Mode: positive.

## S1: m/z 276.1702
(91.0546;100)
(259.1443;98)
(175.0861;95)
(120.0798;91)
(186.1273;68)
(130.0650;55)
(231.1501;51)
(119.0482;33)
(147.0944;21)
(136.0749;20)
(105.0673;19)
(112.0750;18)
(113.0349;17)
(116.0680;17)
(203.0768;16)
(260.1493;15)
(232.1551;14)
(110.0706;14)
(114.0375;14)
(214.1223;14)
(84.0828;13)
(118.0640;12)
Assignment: Ion formula C15H22N3O2+; adduct and structure open. Class: Carboxylic acids and derivatives. RT = 0.6 min.
Peak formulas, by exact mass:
  91.0546 = C7H7+
  110.0706 = C5H8N3+
  112.0750 = C6H10NO+
  113.0349 = C4H5N2O2+
  118.0640 = C8H8N+
  119.0482 = C8H7O+
  120.0798 = C8H10N+
  130.0650 = C9H8N+
  136.0749 = C8H10NO+
  175.0861 = C10H11N2O+
  186.1273 = C13H16N+ loss of C2H6N2O2
  214.1223 = C14H16NO+ loss of CH6N2O
  259.1443 = C15H19N2O2+ loss of NH3
Ranked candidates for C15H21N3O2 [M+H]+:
  41% 3-(4-aminobutyl)-6-benzylpiperazine-2,5-dione, NCCCCC1NC(=O)C(Cc2ccccc2)NC1=O
  59% none of these

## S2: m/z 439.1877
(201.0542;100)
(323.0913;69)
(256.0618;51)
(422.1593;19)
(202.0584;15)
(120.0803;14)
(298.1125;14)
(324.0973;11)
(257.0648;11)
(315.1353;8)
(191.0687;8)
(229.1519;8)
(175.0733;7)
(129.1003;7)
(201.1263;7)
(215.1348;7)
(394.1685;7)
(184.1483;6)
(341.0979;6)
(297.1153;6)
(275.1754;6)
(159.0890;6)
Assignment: Ion formula C24H27N2O6+; adduct and structure open. RT = 3.3 min.
Peak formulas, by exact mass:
  120.0803 = C8H10N+
  201.0542 = C12H9O3+
  201.1263 = C14H17O+
  275.1754 = C16H23N2O2+
  323.0913 = C19H15O5+
  422.1593 = C24H24NO6+ loss of NH3

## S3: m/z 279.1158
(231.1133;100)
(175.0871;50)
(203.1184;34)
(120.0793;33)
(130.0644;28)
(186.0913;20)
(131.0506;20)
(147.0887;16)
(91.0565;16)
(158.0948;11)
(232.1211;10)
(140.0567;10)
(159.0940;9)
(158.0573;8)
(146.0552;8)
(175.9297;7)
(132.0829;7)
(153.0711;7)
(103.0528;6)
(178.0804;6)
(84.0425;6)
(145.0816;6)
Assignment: C14H19N2O2S+; most likely C14H18N2O2S as [M+H]+. No structure assigned. Class: Carboxylic acids and derivatives. RT = 3.4 min.
Peak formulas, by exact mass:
  91.0565 = C4H11S+
  130.0644 = C9H8N+
  159.0940 = C7H15N2S+
  175.0871 = C10H11N2O+
  186.0913 = C12H12NO+ loss of C2H7NOS
  203.1184 = C12H15N2O+ loss of C2H4OS
  231.1133 = C13H15N2O2+ loss of CH4S
  232.1211 = C13H16N2O2+•
Ranked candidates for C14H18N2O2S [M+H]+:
  21% 3-benzyl-6-(2-methylsulfanylethyl)piperazine-2,5-dione, CSCCC1NC(=O)C(Cc2ccccc2)NC1=O (in silico)
  79% none of these

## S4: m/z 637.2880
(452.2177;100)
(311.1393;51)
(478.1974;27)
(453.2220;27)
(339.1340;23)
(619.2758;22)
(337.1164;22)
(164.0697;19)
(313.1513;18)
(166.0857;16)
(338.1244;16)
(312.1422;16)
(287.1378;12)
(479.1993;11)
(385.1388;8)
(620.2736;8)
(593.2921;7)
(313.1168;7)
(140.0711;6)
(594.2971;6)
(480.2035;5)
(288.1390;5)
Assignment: C33H41N4O9+; most likely C33H40N4O9 as [M+H]+. No structure assigned. RT = 3.5 min.
Peak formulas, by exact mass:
  140.0711 = C7H10NO2+
  164.0697 = C9H10NO2+
  166.0857 = C9H12NO2+
  287.1378 = C16H19N2O3+
  311.1393 = C18H19N2O3+
  313.1168 = C17H17N2O4+
  313.1513 = C15H23NO6+•
  338.1244 = C19H18N2O4+•
  339.1340 = C19H19N2O4+
  385.1388 = C20H21N2O6+
  452.2177 = C25H30N3O5+
  478.1974 = C26H28N3O6+
  619.2758 = C33H39N4O8+ loss of H2O
Ranked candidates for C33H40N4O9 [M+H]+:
  6% CC1=C(CCC(=O)O)C(=Cc2[nH]c(CC3NC(=O)C(C(O)CO)=C3C)c(C)c2CCC(=O)O)N=C1C=C1NC(=O)C(C)=C1CCO (in silico)
  4% Cc1c(C=O)[nH]c(Cc2[nH]c3c(c2C)C(=O)C(C(=O)O)C3c2[nH]c(CC3NC(=O)C(CO)C3C)c(C)c2CCC(=O)O)c1CCO (in silico)
  90% none of these

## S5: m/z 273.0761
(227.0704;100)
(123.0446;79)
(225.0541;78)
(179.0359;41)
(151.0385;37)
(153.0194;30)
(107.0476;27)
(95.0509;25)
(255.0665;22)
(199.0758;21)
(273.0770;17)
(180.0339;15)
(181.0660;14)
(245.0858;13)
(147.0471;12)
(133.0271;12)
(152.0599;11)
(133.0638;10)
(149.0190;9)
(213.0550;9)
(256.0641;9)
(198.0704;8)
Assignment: Ion formula C15H13O5+; adduct and structure open. RT = 4.2 min.
Peak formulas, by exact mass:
  123.0446 = C7H7O2+
  133.0638 = C9H9O+
  151.0385 = C8H7O3+
  199.0758 = C13H11O2+ loss of C2H2O3
  213.0550 = C13H9O3+ loss of C2H4O2
  225.0541 = C14H9O3+ loss of CH4O2
  227.0704 = C14H11O3+ loss of CH2O2
  273.0770 = C15H13O5+ (precursor)

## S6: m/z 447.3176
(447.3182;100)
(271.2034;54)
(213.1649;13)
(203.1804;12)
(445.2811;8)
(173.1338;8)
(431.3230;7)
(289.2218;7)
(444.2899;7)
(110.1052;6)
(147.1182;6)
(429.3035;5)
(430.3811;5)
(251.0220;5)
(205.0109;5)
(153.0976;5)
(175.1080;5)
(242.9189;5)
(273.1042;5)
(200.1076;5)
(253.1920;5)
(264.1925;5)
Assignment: No confident match or formula. RT = 5.5 min

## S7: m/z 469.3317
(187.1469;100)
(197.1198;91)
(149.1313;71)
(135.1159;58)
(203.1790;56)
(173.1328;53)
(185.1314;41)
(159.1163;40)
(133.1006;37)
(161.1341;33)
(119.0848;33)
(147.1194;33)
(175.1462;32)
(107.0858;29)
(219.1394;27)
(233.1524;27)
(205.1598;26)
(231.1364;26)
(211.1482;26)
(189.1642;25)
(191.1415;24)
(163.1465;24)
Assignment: Ion formula C30H45O4+; adduct and structure open. RT = 5.7 min.
Peak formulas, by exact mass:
  107.0858 = C8H11+
  119.0848 = C9H11+
  133.1006 = C10H13+
  135.1159 = C10H15+
  149.1313 = C11H17+
  159.1163 = C12H15+
  173.1328 = C13H17+
  185.1314 = C14H17+
  187.1469 = C14H19+
  189.1642 = C14H21+
  203.1790 = C15H23+
  211.1482 = C16H19+
  233.1524 = C15H21O2+

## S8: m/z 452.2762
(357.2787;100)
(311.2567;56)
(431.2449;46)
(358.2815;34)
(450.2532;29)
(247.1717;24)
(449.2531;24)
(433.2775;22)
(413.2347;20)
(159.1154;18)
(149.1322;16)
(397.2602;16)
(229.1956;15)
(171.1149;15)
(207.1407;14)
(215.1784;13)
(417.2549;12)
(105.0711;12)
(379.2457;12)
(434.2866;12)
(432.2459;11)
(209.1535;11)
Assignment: Level 3: LPE 16:1 | C21H42NO7P | [M+H]+. The chain is known only by its carbons and double bonds. RT = 6.0 min.
Peak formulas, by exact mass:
  149.1322 = C11H17+
  209.1535 = C13H21O2+
  215.1784 = C16H23+
  229.1956 = C17H25+
  311.2567 = C19H35O3+

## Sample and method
Sample origin: Mus musculus
MS platform: impact
Run details: material: caecum tissue; extract: methanol-water (1:1); health: healthy; method: C18 RP-UHPLC, Bruker Maxis Impact, positive ESI
Title: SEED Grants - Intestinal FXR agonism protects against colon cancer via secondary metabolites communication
